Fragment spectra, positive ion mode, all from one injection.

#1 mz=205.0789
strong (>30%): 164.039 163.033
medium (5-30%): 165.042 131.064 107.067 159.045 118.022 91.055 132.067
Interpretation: Likely formula C11H12N2S ([M+H]+, ion C11H13N2S+). Observed at 203 s.
Structure candidates for C11H12N2S [M+H]+, most likely first: 1-methyl-2-prop-2-enylsulfanylbenzimidazole, C=CCSc1nc2ccccc2n1C 0.21; something else 0.79
Assigned peaks: 91.055: C7H7+; 163.033: C8H7N2S+; 164.039: C8H8N2S+•

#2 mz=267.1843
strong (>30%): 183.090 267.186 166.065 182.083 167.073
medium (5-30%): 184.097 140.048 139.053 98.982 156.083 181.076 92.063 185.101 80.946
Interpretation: Likely formula C18H22N2 ([M+H]+, ion C18H23N2+). Observed at 327 s.
Assigned peaks: 92.063: C7H8+•; 139.053: C11H7+; 166.065: C12H8N+; 167.073: C12H9N+•; 181.076: C12H9N2+; 182.083: C12H10N2+•; 183.090: C12H11N2+; 267.186: precursor

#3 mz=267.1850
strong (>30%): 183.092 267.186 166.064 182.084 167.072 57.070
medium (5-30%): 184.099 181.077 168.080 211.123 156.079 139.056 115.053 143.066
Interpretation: Likely formula C18H22N2 ([M+H]+, ion C18H23N2+). Observed at 315 s.
Assigned peaks: 57.070: C4H9+; 115.053: C9H7+; 156.079: C11H10N+; 166.064: C12H8N+; 167.072: C12H9N+•; 168.080: C12H10N+; 182.084: C12H10N2+•; 183.092: C12H11N2+; 184.099: C12H12N2+•; 211.123: C14H15N2+; 267.186: precursor

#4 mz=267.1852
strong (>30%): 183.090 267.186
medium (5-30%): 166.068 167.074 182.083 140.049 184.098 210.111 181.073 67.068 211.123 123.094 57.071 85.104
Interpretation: Likely formula C18H22N2 ([M+H]+, ion C18H23N2+). Observed at 296 s.
Assigned peaks: 57.071: C4H9+; 140.049: C10H6N+; 182.083: C12H10N2+•; 183.090: C12H11N2+; 184.098: C12H12N2+•; 211.123: C14H15N2+; 267.186: precursor

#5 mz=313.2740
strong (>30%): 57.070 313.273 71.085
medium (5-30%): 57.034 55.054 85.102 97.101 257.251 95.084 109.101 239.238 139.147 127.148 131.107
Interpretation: Composition C19H37O3+; not identified further. Observed at 740 s.
Assigned peaks: 55.054: C4H7+; 57.034: C3H5O+; 57.070: C4H9+; 71.085: C5H11+; 85.102: C6H13+; 95.084: C7H11+; 97.101: C7H13+; 109.101: C8H13+; 127.148: C9H19+; 131.107: C7H15O2+; 139.147: C10H19+; 239.238: C16H31O+; 313.273: precursor

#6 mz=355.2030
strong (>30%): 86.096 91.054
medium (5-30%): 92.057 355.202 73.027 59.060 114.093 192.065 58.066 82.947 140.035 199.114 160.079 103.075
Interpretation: Composition C21H27N2O3+; not identified further. Observed at 676 s.
Assigned peaks: 58.066: C3H8N+; 59.060: C2H7N2+; 73.027: C3H5O2+; 86.096: C5H12N+; 91.054: C7H7+; 103.075: C5H11O2+; 192.065: C10H10NO3+; 355.202: precursor

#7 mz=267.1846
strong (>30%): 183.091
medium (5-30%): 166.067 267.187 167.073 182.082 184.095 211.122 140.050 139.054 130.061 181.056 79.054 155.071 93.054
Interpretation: Likely formula C18H22N2 ([M+H]+, ion C18H23N2+). Observed at 308 s.
Assigned peaks: 79.054: C6H7+; 139.054: C11H7+; 140.050: C10H6N+; 167.073: C12H9N+•; 183.091: C12H11N2+; 211.122: C14H15N2+; 267.187: precursor

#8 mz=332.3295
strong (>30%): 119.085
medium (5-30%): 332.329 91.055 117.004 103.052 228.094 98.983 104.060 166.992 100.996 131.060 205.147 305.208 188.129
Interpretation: Composition C23H42N+; not identified further. Observed at 315 s.
Assigned peaks: 91.055: C7H7+; 119.085: C9H11+; 332.329: precursor

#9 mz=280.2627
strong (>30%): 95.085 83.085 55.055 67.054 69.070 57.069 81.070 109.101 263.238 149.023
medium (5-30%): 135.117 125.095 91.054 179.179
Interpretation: Composition C18H34NO+; not identified further. Observed at 625 s.
Assigned peaks: 55.055: C4H7+; 57.069: C4H9+; 67.054: C5H7+; 69.070: C5H9+; 81.070: C6H9+; 83.085: C6H11+; 91.054: C7H7+; 95.085: C7H11+; 109.101: C8H13+; 125.095: C8H13O+; 135.117: C10H15+; 179.179: C13H23+

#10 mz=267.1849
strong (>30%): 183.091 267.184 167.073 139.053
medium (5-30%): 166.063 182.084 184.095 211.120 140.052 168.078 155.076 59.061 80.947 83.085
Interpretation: Likely formula C18H22N2 ([M+H]+, ion C18H23N2+). Observed at 328 s.
Assigned peaks: 59.061: C2H7N2+; 83.085: C6H11+; 139.053: C11H7+; 167.073: C12H9N+•; 182.084: C12H10N2+•; 183.091: C12H11N2+; 267.184: precursor

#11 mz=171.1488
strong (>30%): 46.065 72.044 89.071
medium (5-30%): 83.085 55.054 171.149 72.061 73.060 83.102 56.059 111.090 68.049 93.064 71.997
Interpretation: Best structure, with high confidence: 3-Cyclohexyl-1,1-dimethylurea, CN(C)C(=O)NC1CCCCC1 (C9H18N2O, [M+H]+). Class: Organic carbonic acids and derivatives. Observed at 190 s.
Structure candidates for C9H18N2O [M+H]+, most likely first: 3-Cyclohexyl-1,1-dimethylurea, CN(C)C(=O)NC1CCCCC1 0.90; something else 0.10
Assigned peaks: 46.065: C2H8N+; 55.054: C4H7+; 68.049: C4H6N+; 72.044: C3H6NO+; 83.085: C6H11+ (*C1CCCCC1); 89.071: C3H9N2O+; 111.090: C6H11N2+; 171.149: precursor

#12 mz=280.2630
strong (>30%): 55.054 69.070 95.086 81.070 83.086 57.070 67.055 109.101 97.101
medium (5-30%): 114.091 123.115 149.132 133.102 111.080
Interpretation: Composition C18H34NO+; not identified further. Class: Fatty Acyls. Observed at 630 s.
Assigned peaks: 55.054: C4H7+; 57.070: C4H9+; 67.055: C5H7+; 69.070: C5H9+; 81.070: C6H9+; 83.086: C6H11+; 95.086: C7H11+; 97.101: C7H13+; 109.101: C8H13+; 111.080: C7H11O+; 114.091: C6H12NO+; 123.115: C9H15+; 133.102: C10H13+; 149.132: C11H17+

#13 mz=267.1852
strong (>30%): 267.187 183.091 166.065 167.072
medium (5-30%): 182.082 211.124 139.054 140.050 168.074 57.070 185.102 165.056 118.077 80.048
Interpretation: Likely formula C18H22N2 ([M+H]+, ion C18H23N2+). Observed at 308 s.
Assigned peaks: 57.070: C4H9+; 80.048: C5H6N+; 139.054: C11H7+; 165.056: C12H7N+•; 166.065: C12H8N+; 167.072: C12H9N+•; 182.082: C12H10N2+•; 183.091: C12H11N2+; 211.124: C14H15N2+; 267.187: precursor

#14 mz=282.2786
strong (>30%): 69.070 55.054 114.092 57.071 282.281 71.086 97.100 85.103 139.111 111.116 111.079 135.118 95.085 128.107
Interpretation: Composition C18H36NO+; not identified further. Observed at 744 s.
Assigned peaks: 55.054: C4H7+; 57.071: C4H9+; 69.070: C5H9+; 71.086: C5H11+; 95.085: C7H11+; 97.100: C7H13+; 111.079: C7H11O+; 111.116: C8H15+; 114.092: C6H12NO+; 128.107: C7H14NO+; 139.111: C9H15O+; 282.281: precursor

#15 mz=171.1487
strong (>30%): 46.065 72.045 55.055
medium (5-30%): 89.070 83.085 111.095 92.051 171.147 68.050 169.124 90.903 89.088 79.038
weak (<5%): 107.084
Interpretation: Best structure, with high confidence: 3-Cyclohexyl-1,1-dimethylurea, CN(C)C(=O)NC1CCCCC1 (C9H18N2O, [M+H]+). Class: Organic carbonic acids and derivatives. Observed at 189 s.
Structure candidates for C9H18N2O [M+H]+, most likely first: 3-Cyclohexyl-1,1-dimethylurea, CN(C)C(=O)NC1CCCCC1 0.90; something else 0.10
Assigned peaks: 46.065: C2H8N+; 55.055: C4H7+; 68.050: C4H6N+; 72.045: C3H6NO+; 83.085: C6H11+ (*C1CCCCC1); 89.070: C3H9N2O+; 107.084: C8H11+

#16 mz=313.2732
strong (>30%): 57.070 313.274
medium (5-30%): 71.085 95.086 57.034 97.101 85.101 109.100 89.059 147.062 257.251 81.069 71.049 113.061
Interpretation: Composition C19H37O3+; not identified further. Class: Glycerolipids. Observed at 739 s.
Assigned peaks: 57.034: C3H5O+; 57.070: C4H9+; 71.049: C4H7O+; 71.085: C5H11+; 81.069: C6H9+; 85.101: C6H13+; 95.086: C7H11+; 97.101: C7H13+; 109.100: C8H13+; 313.274: precursor

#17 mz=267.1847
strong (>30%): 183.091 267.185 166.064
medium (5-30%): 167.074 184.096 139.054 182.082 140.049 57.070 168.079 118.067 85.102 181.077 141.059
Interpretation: Likely formula C18H22N2 ([M+H]+, ion C18H23N2+). Observed at 315 s.
Assigned peaks: 57.070: C4H9+; 85.102: C6H13+; 139.054: C11H7+; 140.049: C10H6N+; 166.064: C12H8N+; 181.077: C12H9N2+; 182.082: C12H10N2+•; 183.091: C12H11N2+; 267.185: precursor

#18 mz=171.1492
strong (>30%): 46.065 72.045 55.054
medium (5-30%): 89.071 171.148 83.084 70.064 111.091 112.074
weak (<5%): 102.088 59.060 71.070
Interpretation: Best structure, with high confidence: 3-Cyclohexyl-1,1-dimethylurea, CN(C)C(=O)NC1CCCCC1 (C9H18N2O, [M+H]+). Class: Organic carbonic acids and derivatives. Observed at 189 s.
Structure candidates for C9H18N2O [M+H]+, most likely first: 3-Cyclohexyl-1,1-dimethylurea, CN(C)C(=O)NC1CCCCC1 0.91; something else 0.09
Assigned peaks: 46.065: C2H8N+; 55.054: C4H7+; 59.060: C2H7N2+; 70.064: C4H8N+; 72.045: C3H6NO+; 83.084: C6H11+ (*C1CCCCC1); 89.071: C3H9N2O+; 111.091: C6H11N2+; 171.148: precursor

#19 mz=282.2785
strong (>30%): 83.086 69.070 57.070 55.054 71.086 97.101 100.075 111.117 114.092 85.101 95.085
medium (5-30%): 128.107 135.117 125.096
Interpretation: Composition C18H36NO+; not identified further. Class: Fatty Acyls. Observed at 746 s.
Assigned peaks: 55.054: C4H7+; 57.070: C4H9+; 69.070: C5H9+; 71.086: C5H11+; 83.086: C6H11+; 85.101: C6H13+; 95.085: C7H11+; 97.101: C7H13+; 100.075: C5H10NO+; 111.117: C8H15+; 114.092: C6H12NO+; 125.096: C8H13O+; 128.107: C7H14NO+; 135.117: C10H15+

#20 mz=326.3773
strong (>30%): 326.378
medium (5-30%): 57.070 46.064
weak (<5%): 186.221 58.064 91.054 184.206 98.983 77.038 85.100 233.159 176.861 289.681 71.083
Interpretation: Composition C22H48N+; not identified further. Class: Organonitrogen compounds. Observed at 391 s.
Assigned peaks: 46.064: C2H8N+; 57.070: C4H9+; 58.064: C3H8N+; 85.100: C6H13+; 184.206: C12H26N+; 186.221: C12H28N+; 326.378: precursor

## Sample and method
Organism or sample type: Nepenthes x ventrata
Acquired on: Bruker Daltonics maXis series
Study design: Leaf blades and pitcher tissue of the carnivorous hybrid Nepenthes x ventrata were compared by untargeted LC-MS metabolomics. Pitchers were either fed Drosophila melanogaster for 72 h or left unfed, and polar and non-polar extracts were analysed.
Sample metadata: extract: non-polar (MTBE); material: pitcher tissue; treatment: untreated (no prey); method: diluted 1:10 injection, positive mode; time: 72 h
Dataset: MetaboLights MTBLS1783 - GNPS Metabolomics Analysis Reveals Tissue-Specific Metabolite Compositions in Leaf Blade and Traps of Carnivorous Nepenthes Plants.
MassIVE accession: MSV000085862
